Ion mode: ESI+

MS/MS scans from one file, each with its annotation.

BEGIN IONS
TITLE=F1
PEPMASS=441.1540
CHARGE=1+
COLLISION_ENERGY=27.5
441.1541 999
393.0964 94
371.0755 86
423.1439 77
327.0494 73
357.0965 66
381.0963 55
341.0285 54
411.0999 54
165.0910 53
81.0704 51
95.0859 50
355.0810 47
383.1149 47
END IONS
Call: Composition C24H25O8+; not identified further. Confidence 0.96.
Annotated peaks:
441.1541 = C24H25O8+ (precursor)
423.1439 = C24H23O7+ (H2O lost)
393.0964 = C22H17O7+ (C2H8O lost)
381.0963 = C21H17O7+ (C3H8O lost)
371.0755 = C19H15O8+ (C5H10 lost)
357.0965 = C19H17O7+ (C5H8O lost)
355.0810 = C19H15O7+ (C5H10O lost)
341.0285 = C17H9O8+ (C7H16 lost)
327.0494 = C17H11O7+ (C7H14O lost)
165.0910 = C10H13O2+
95.0859 = C7H11+
81.0704 = C6H9+

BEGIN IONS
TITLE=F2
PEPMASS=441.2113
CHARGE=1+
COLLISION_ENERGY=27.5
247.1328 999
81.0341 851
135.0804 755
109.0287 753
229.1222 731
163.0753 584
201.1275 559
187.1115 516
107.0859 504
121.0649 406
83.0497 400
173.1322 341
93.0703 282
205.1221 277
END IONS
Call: Composition C22H33O9+; not identified further. Confidence 0.97.
Annotated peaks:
247.1328 = C15H19O3+ (C7H14O6 lost)
229.1222 = C15H17O2+
205.1221 = C13H17O2+
201.1275 = C14H17O+
187.1115 = C13H15O+
173.1322 = C13H17+
163.0753 = C10H11O2+
135.0804 = C9H11O+
121.0649 = C8H9O+
109.0287 = C6H5O2+
107.0859 = C8H11+
93.0703 = C7H9+
83.0497 = C5H7O+
81.0341 = C5H5O+

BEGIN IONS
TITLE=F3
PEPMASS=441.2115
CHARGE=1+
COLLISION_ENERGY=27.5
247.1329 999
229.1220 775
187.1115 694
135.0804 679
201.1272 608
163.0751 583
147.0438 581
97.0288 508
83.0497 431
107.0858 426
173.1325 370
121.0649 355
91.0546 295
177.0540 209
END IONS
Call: Composition C22H33O9+; not identified further. Confidence 0.97.
Annotated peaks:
247.1329 = C15H19O3+ (C7H14O6 lost)
229.1220 = C15H17O2+
201.1272 = C14H17O+
187.1115 = C13H15O+
177.0540 = C10H9O3+
173.1325 = C13H17+
163.0751 = C10H11O2+
147.0438 = C9H7O2+
135.0804 = C9H11O+
121.0649 = C8H9O+
107.0858 = C8H11+
97.0288 = C5H5O2+
91.0546 = C7H7+
83.0497 = C5H7O+

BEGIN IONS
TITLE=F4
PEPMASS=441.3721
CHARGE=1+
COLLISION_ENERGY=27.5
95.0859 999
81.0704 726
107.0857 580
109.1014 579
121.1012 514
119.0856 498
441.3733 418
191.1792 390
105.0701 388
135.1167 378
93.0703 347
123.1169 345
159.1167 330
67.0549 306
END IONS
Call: Composition C30H49O2+; not identified further. Class: Prenol lipids. Confidence 1.00.
Annotated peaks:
441.3733 = C30H49O2+ (precursor)
191.1792 = C14H23+
159.1167 = C12H15+
135.1167 = C10H15+
123.1169 = C9H15+
121.1012 = C9H13+
119.0856 = C9H11+
109.1014 = C8H13+
107.0857 = C8H11+
105.0701 = C8H9+
95.0859 = C7H11+
93.0703 = C7H9+
81.0704 = C6H9+
67.0549 = C5H7+
Candidates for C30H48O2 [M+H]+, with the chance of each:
allobetulone, CC1(C)CCC23CCC4(C)C(CCC5C6(C)CCC(=O)C(C)(C)C6CCC54C)C2C1OC3 (0.08)
Betulinaldehyde, C=C(C)C1CCC2(C=O)CCC3(C)C(CCC4C5(C)CCC(O)C(C)(C)C5CCC43C)C12 (0.04)
CC1(C)CCC23CCC4(C)C(CCC5C6(C)C(=O)CCC(C)(C)C6CCC54C)C2C1OC3 (0.04)
C=C(C=O)C1CCC2(C)CCC3(C)C(CCC4C5(C)CCC(O)C(C)(C)C5CCC43C)C12 (0.03)
none of these (0.81)

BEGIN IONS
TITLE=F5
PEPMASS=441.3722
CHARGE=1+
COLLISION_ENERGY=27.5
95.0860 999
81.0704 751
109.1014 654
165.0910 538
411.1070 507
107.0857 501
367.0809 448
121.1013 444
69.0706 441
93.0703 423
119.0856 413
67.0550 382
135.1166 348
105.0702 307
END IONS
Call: Composition C30H49O2+; not identified further. Class: Prenol lipids. Confidence 1.00.
Annotated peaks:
165.0910 = C10H13O2+
135.1166 = C10H15+
121.1013 = C9H13+
119.0856 = C9H11+
109.1014 = C8H13+
107.0857 = C8H11+
105.0702 = C8H9+
95.0860 = C7H11+
93.0703 = C7H9+
81.0704 = C6H9+
69.0706 = C5H9+
67.0550 = C5H7+

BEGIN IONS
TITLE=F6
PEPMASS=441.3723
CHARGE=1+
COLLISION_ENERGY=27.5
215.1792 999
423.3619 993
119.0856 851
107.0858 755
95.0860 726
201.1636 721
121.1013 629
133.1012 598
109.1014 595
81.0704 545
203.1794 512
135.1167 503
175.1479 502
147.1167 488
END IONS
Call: [M+H-2H2O]+ of Protopanaxatriol (C30H52O4); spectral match. CC(C)=CCCC(C)(O)C1CCC2(C)C1C(O)CC1C3(C)CCC(O)C(C)(C)C3C(O)CC12C. Belongs to Lipids and lipid-like molecules / Prenol lipids.
Annotated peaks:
423.3619 = C30H47O+ (H2O lost)
215.1792 = C16H23+
203.1794 = C15H23+
201.1636 = C15H21+
175.1479 = C13H19+
147.1167 = C11H15+
135.1167 = C10H15+
133.1012 = C10H13+
121.1013 = C9H13+
119.0856 = C9H11+
109.1014 = C8H13+
107.0858 = C8H11+
95.0860 = C7H11+
81.0704 = C6H9+

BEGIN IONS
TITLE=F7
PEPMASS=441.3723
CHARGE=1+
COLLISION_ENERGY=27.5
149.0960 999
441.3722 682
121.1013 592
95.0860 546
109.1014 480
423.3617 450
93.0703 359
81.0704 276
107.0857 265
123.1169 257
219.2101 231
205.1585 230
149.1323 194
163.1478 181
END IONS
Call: C30H48O2, [M+H]+: 11-oxo-alpha-amyrin or an isomer (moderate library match). CC1CCC2(C)CCC3(C)C(=CC(=O)C4C5(C)CCC(O)C(C)(C)C5CCC43C)C2C1C. Class: Lipids and lipid-like molecules > Prenol lipids.
Annotated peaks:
441.3722 = C30H49O2+ (precursor)
163.1478 = C12H19+
149.1323 = C11H17+
149.0960 = C10H13O+
123.1169 = C9H15+
121.1013 = C9H13+
109.1014 = C8H13+
107.0857 = C8H11+
95.0860 = C7H11+
93.0703 = C7H9+
81.0704 = C6H9+

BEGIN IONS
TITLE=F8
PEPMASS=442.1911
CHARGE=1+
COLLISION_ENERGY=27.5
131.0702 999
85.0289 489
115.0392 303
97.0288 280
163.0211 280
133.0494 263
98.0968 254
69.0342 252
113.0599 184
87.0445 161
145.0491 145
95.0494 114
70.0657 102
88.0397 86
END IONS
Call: Composition C17H32NO12+; not identified further. Confidence 1.00.
Annotated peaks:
145.0491 = C6H9O4+
133.0494 = C5H9O4+
131.0702 = C6H11O3+
115.0392 = C5H7O3+
113.0599 = C6H9O2+
97.0288 = C5H5O2+
95.0494 = C6H7O+
87.0445 = C4H7O2+
85.0289 = C4H5O2+
69.0342 = C4H5O+

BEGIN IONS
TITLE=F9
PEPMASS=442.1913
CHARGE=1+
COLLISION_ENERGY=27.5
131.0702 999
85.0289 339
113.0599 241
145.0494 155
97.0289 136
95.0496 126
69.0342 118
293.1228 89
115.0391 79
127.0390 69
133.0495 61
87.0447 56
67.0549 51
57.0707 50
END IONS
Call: C17H32NO12+; most likely C17H28O12 as [M+NH4]+. No structure assigned. Confidence 0.97.
Annotated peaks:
293.1228 = C12H21O8+ (C5H11NO4 lost)
145.0494 = C6H9O4+
133.0495 = C5H9O4+
131.0702 = C6H11O3+
127.0390 = C6H7O3+
115.0391 = C5H7O3+
113.0599 = C6H9O2+
97.0289 = C5H5O2+
95.0496 = C6H7O+
87.0447 = C4H7O2+
85.0289 = C4H5O2+
69.0342 = C4H5O+
67.0549 = C5H7+
57.0707 = C4H9+

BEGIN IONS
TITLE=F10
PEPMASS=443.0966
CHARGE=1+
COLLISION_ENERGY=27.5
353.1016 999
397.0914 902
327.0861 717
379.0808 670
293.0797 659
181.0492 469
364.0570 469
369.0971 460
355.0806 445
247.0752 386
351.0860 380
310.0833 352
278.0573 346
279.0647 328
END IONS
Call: Level 4: C22H19O10+.
Annotated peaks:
397.0914 = C21H17O8+ (CH2O2 lost)
379.0808 = C21H15O7+ (CH2O2 + H2O lost)
369.0971 = C20H17O7+ (C2H2O3 lost)
364.0570 = C20H12O7+•
355.0806 = C19H15O7+ (C3H4O3 lost)
353.1016 = C20H17O6+ (C2H2O4 lost)
351.0860 = C20H15O6+ (C2H4O4 lost)
327.0861 = C18H15O6+ (C4H4O4 lost)
310.0833 = C18H14O5+•
293.0797 = C18H13O4+ (C4H6O6 lost)
279.0647 = C17H11O4+ (C5H8O6 lost)
278.0573 = C17H10O4+•
247.0752 = C17H11O2+ (C5H8O8 lost)
181.0492 = C9H9O4+

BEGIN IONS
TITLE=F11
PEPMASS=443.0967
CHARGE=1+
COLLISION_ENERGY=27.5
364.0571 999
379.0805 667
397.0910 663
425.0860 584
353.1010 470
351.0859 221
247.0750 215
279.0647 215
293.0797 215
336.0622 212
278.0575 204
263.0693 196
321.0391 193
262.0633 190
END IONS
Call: Composition C22H19O10+; not identified further. Confidence 1.00.
Annotated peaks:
425.0860 = C22H17O9+ (H2O lost)
397.0910 = C21H17O8+ (CH2O2 lost)
379.0805 = C21H15O7+ (CH2O2 + H2O lost)
364.0571 = C20H12O7+•
353.1010 = C20H17O6+ (C2H2O4 lost)
351.0859 = C20H15O6+ (C2H4O4 lost)
336.0622 = C19H12O6+•
293.0797 = C18H13O4+ (C4H6O6 lost)
279.0647 = C17H11O4+ (C5H8O6 lost)
278.0575 = C17H10O4+•
263.0693 = C17H11O3+ (C5H8O7 lost)
262.0633 = C17H10O3+•
247.0750 = C17H11O2+ (C5H8O8 lost)

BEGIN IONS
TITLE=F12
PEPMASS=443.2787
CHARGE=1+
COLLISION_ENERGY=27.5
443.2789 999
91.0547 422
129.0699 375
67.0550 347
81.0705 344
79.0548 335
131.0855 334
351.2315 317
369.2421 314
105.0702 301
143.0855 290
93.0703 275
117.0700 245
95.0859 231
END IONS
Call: Composition C27H39O5+; not identified further. Confidence 1.00.
Annotated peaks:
443.2789 = C27H39O5+ (precursor)
369.2421 = C24H33O3+ (C3H6O2 lost)
351.2315 = C24H31O2+ (C3H8O3 lost)
143.0855 = C11H11+
131.0855 = C10H11+
129.0699 = C10H9+
117.0700 = C9H9+
105.0702 = C8H9+
95.0859 = C7H11+
93.0703 = C7H9+
91.0547 = C7H7+
81.0705 = C6H9+
79.0548 = C6H7+
67.0550 = C5H7+

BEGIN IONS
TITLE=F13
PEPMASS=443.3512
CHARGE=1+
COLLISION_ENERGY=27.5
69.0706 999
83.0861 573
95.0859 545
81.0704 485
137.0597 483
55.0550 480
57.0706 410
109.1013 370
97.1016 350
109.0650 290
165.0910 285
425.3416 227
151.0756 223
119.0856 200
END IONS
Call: Composition C29H47O3+; not identified further. Confidence 0.99.
Annotated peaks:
425.3416 = C29H45O2+ (H2O lost)
165.0910 = C10H13O2+
151.0756 = C9H11O2+
137.0597 = C8H9O2+
119.0856 = C9H11+
109.1013 = C8H13+
109.0650 = C7H9O+
97.1016 = C7H13+
95.0859 = C7H11+
83.0861 = C6H11+
81.0704 = C6H9+
69.0706 = C5H9+
57.0706 = C4H9+
55.0550 = C4H7+

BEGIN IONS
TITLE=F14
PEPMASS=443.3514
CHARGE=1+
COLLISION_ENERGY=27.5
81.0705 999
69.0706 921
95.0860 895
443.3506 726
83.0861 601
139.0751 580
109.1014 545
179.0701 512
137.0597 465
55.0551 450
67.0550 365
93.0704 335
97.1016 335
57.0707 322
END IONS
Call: Composition C29H47O3+; not identified further. Confidence 0.99.
Annotated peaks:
443.3506 = C29H47O3+ (precursor)
179.0701 = C10H11O3+
139.0751 = C8H11O2+
137.0597 = C8H9O2+
109.1014 = C8H13+
97.1016 = C7H13+
95.0860 = C7H11+
93.0704 = C7H9+
83.0861 = C6H11+
81.0705 = C6H9+
69.0706 = C5H9+
67.0550 = C5H7+
57.0707 = C4H9+
55.0551 = C4H7+

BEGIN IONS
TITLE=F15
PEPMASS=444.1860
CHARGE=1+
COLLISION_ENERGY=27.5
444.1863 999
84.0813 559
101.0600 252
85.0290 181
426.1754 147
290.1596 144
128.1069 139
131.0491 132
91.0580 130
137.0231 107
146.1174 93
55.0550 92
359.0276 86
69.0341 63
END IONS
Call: Composition C20H30NO10+; not identified further. Confidence 0.96.
Annotated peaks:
444.1863 = C20H30NO10+ (precursor)
426.1754 = C20H28NO9+ (H2O lost)
290.1596 = C13H24NO6+ (C7H6O4 lost)
146.1174 = C7H16NO2+
137.0231 = C7H5O3+
131.0491 = C9H7O+
128.1069 = C7H14NO+
101.0600 = C5H9O2+
85.0290 = C4H5O2+
84.0813 = C5H10N+
69.0341 = C4H5O+
55.0550 = C4H7+

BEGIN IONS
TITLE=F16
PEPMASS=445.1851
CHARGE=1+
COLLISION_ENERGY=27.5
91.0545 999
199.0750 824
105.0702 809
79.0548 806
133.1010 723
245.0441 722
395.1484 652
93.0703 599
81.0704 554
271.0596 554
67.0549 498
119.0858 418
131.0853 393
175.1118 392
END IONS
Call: Composition C24H29O8+; not identified further. Confidence 0.95.
Annotated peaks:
395.1484 = C23H23O6+ (CH6O2 lost)
271.0596 = C15H11O5+ (C9H18O3 lost)
245.0441 = C13H9O5+
199.0750 = C13H11O2+
175.1118 = C12H15O+
133.1010 = C10H13+
131.0853 = C10H11+
119.0858 = C9H11+
105.0702 = C8H9+
93.0703 = C7H9+
91.0545 = C7H7+
81.0704 = C6H9+
79.0548 = C6H7+
67.0549 = C5H7+

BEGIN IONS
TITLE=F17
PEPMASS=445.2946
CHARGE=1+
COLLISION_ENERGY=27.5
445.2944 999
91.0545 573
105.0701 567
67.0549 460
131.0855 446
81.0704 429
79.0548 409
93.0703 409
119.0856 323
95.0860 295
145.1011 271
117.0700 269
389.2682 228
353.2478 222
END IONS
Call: Composition C27H41O5+; not identified further. Confidence 0.99.
Annotated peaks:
445.2944 = C27H41O5+ (precursor)
389.2682 = C24H37O4+ (C3H4O lost)
353.2478 = C24H33O2+ (C3H8O3 lost)
145.1011 = C11H13+
131.0855 = C10H11+
119.0856 = C9H11+
117.0700 = C9H9+
105.0701 = C8H9+
95.0860 = C7H11+
93.0703 = C7H9+
91.0545 = C7H7+
81.0704 = C6H9+
79.0548 = C6H7+
67.0549 = C5H7+

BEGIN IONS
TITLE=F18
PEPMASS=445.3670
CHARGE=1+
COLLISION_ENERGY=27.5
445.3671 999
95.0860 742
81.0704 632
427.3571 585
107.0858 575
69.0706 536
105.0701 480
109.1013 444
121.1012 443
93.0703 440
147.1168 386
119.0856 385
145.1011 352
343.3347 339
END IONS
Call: Composition C29H49O3+; not identified further. Confidence 1.00.
Annotated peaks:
445.3671 = C29H49O3+ (precursor)
427.3571 = C29H47O2+ (H2O lost)
343.3347 = C25H43+ (C4H6O3 lost)
147.1168 = C11H15+
145.1011 = C11H13+
121.1012 = C9H13+
119.0856 = C9H11+
109.1013 = C8H13+
107.0858 = C8H11+
105.0701 = C8H9+
95.0860 = C7H11+
93.0703 = C7H9+
81.0704 = C6H9+
69.0706 = C5H9+

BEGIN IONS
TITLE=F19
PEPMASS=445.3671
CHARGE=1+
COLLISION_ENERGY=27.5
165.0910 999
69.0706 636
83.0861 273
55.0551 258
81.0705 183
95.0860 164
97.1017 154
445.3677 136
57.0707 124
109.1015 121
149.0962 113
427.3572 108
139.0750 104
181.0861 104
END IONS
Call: Composition C29H49O3+; not identified further. Class: Prenol lipids. Confidence 1.00.
Annotated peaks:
445.3677 = C29H49O3+ (precursor)
427.3572 = C29H47O2+ (H2O lost)
181.0861 = C10H13O3+
165.0910 = C10H13O2+
149.0962 = C10H13O+
139.0750 = C8H11O2+
109.1015 = C8H13+
97.1017 = C7H13+
95.0860 = C7H11+
83.0861 = C6H11+
81.0705 = C6H9+
69.0706 = C5H9+
57.0707 = C4H9+
55.0551 = C4H7+

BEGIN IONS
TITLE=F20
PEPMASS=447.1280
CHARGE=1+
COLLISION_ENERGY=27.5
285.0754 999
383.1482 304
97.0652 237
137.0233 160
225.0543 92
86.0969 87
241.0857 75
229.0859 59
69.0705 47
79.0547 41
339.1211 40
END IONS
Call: C22H23O10+; most likely C22H22O10 as [M+H]+. No structure assigned. Confidence 0.97.
Annotated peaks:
285.0754 = C16H13O5+ (C6H10O5 lost)
241.0857 = C15H13O3+
229.0859 = C14H13O3+
225.0543 = C14H9O3+
137.0233 = C7H5O3+
97.0652 = C6H9O+
79.0547 = C6H7+
69.0705 = C5H9+

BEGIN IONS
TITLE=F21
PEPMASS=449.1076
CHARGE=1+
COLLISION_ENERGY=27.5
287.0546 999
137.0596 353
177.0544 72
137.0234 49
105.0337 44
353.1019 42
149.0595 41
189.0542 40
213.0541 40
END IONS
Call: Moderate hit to Kaempferol-3-O-glucoside, C1(O)C(Oc2c(-c3ccc(O)cc3)oc3cc(O)cc(O)c3c2=O)OC(CO)C(O)C1O; C21H20O11 as [M+H]+. The formula is firmer than the structure. Class: Flavonoids.
Annotated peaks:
287.0546 = C15H11O6+ (C6H10O5 lost)
213.0541 = C13H9O3+

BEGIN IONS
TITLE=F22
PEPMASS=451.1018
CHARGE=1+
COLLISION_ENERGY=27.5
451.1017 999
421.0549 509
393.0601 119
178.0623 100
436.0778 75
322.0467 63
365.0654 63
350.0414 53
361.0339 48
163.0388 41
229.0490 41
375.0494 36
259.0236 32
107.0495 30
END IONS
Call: Composition C24H19O9+; not identified further. Confidence 0.98.
Annotated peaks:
451.1017 = C24H19O9+ (precursor)
436.0778 = C23H16O9+•
421.0549 = C22H13O9+ (C2H6 lost)
393.0601 = C21H13O8+ (C3H6O lost)
375.0494 = C21H11O7+ (C3H8O2 lost)
365.0654 = C20H13O7+ (C4H6O2 lost)
350.0414 = C19H10O7+•
322.0467 = C18H10O6+•
259.0236 = C13H7O6+ (C11H12O3 lost)
229.0490 = C13H9O4+
178.0623 = C10H10O3+•
163.0388 = C9H7O3+
107.0495 = C7H7O+

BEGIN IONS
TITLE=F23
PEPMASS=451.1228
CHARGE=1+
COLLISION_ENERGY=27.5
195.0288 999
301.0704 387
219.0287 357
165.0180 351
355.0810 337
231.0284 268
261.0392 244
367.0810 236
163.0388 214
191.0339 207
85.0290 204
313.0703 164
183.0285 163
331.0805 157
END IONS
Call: Level 2: 2-(3,4-dihydroxyphenyl)-5,7-dihydroxy-6-[3,4,5-trihydroxy-6-(hydroxymethyl)oxan-2-yl]-2,3-dihydrochromen-4-one | C21H22O11 | [M+H]+ | O=C1CC(c2ccc(O)c(O)c2)Oc2cc(O)c(C3OC(CO)C(O)C(O)C3O)c(O)c21. Compound class: Flavonoids.
Annotated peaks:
367.0810 = C20H15O7+ (CH8O4 lost)
355.0810 = C19H15O7+ (C2H8O4 lost)
331.0805 = C17H15O7+ (C4H8O4 lost)
313.0703 = C17H13O6+ (C4H10O5 lost)
301.0704 = C16H13O6+ (C5H10O5 lost)
261.0392 = C13H9O6+ (C8H14O5 lost)
231.0284 = C12H7O5+
219.0287 = C11H7O5+
195.0288 = C9H7O5+
191.0339 = C10H7O4+
183.0285 = C8H7O5+
165.0180 = C8H5O4+
163.0388 = C9H7O3+
85.0290 = C4H5O2+

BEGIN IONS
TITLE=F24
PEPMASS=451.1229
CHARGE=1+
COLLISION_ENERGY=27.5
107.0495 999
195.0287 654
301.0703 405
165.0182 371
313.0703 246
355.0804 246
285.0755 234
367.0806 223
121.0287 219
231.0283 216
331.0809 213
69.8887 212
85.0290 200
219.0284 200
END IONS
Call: Level 3: C21H22O11 | [M+H]+ | O=C1c2c(cc(O)c(C3OC(CO)C(O)C(O)C3O)c2O)OC(c2ccc(O)cc2)C1O or isomer. Belongs to Flavonoids.
Annotated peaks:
367.0806 = C20H15O7+ (CH8O4 lost)
355.0804 = C19H15O7+ (C2H8O4 lost)
313.0703 = C17H13O6+ (C4H10O5 lost)
301.0703 = C16H13O6+ (C5H10O5 lost)
285.0755 = C16H13O5+ (C5H10O6 lost)
231.0283 = C12H7O5+
219.0284 = C11H7O5+
195.0287 = C9H7O5+
165.0182 = C8H5O4+
121.0287 = C7H5O2+
107.0495 = C7H7O+

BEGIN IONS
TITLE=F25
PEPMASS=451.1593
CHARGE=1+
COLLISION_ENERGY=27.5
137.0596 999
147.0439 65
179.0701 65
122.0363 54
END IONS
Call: C22H27O10+; most likely C22H26O10 as [M+H]+. No structure assigned. Confidence 0.98.
Annotated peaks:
179.0701 = C10H11O3+
147.0439 = C9H7O2+
137.0596 = C8H9O2+

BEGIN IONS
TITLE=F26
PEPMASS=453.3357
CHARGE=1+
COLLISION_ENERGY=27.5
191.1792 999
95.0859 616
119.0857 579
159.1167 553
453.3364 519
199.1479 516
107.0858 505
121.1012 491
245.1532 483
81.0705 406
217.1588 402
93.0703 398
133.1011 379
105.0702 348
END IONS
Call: Composition C30H45O3+; not identified further. Class: Prenol lipids. Confidence 1.00.
Annotated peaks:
453.3364 = C30H45O3+ (precursor)
245.1532 = C16H21O2+
217.1588 = C15H21O+
199.1479 = C15H19+
191.1792 = C14H23+
159.1167 = C12H15+
133.1011 = C10H13+
121.1012 = C9H13+
119.0857 = C9H11+
107.0858 = C8H11+
105.0702 = C8H9+
95.0859 = C7H11+
93.0703 = C7H9+
81.0705 = C6H9+

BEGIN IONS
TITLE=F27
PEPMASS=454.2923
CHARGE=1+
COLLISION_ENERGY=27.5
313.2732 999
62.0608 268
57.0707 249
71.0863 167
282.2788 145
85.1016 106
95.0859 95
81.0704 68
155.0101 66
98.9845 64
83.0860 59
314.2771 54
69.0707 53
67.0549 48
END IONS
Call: Fragments are those of a lysophosphatidylethanolamine. Mass fits LPE 16:0, C21H44NO7P, as [M+H]+.
Annotated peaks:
313.2732 = C19H37O3+ (C2H8NO4P lost)
282.2788 = C18H36NO+ (C3H9O6P lost)
155.0101 = C3H8O5P+
98.9845 = H4O4P+
95.0859 = C7H11+
85.1016 = C6H13+
83.0860 = C6H11+
81.0704 = C6H9+
71.0863 = C5H11+
69.0707 = C5H9+
67.0549 = C5H7+
62.0608 = C2H8NO+
57.0707 = C4H9+

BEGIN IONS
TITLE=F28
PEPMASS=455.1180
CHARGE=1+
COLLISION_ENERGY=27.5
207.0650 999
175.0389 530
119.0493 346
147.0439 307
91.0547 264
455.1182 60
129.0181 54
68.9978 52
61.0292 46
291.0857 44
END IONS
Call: Ion formula probably C20H23O12+. Confidence 0.81.
Annotated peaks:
455.1182 = C20H23O12+ (precursor)
291.0857 = C15H15O6+ (C5H8O6 lost)
207.0650 = C11H11O4+
175.0389 = C10H7O3+
147.0439 = C9H7O2+
129.0181 = C5H5O4+
119.0493 = C8H7O+
91.0547 = C7H7+
68.9978 = C3HO2+
61.0292 = C2H5O2+

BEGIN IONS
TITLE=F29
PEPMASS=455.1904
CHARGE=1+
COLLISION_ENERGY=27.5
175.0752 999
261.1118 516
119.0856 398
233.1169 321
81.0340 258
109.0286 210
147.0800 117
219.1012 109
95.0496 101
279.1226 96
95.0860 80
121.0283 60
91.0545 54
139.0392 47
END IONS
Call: Composition C22H31O10+; not identified further. Confidence 0.96.
Annotated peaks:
279.1226 = C15H19O5+ (C7H12O5 lost)
261.1118 = C15H17O4+ (C7H14O6 lost)
233.1169 = C14H17O3+
219.1012 = C13H15O3+
175.0752 = C11H11O2+
147.0800 = C10H11O+
139.0392 = C7H7O3+
121.0283 = C7H5O2+
119.0856 = C9H11+
109.0286 = C6H5O2+
95.0860 = C7H11+
95.0496 = C6H7O+
91.0545 = C7H7+
81.0340 = C5H5O+

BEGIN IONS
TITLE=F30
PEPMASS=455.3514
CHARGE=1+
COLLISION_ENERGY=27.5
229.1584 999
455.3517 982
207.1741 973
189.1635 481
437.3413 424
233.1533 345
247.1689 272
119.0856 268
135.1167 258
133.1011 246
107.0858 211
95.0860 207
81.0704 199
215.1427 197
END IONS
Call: Composition C30H47O3+; not identified further. Class: Prenol lipids. Confidence 1.00.
Annotated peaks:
455.3517 = C30H47O3+ (precursor)
437.3413 = C30H45O2+ (H2O lost)
247.1689 = C16H23O2+
233.1533 = C15H21O2+
229.1584 = C16H21O+
215.1427 = C15H19O+
207.1741 = C14H23O+
189.1635 = C14H21+
135.1167 = C10H15+
133.1011 = C10H13+
119.0856 = C9H11+
107.0858 = C8H11+
95.0860 = C7H11+
81.0704 = C6H9+
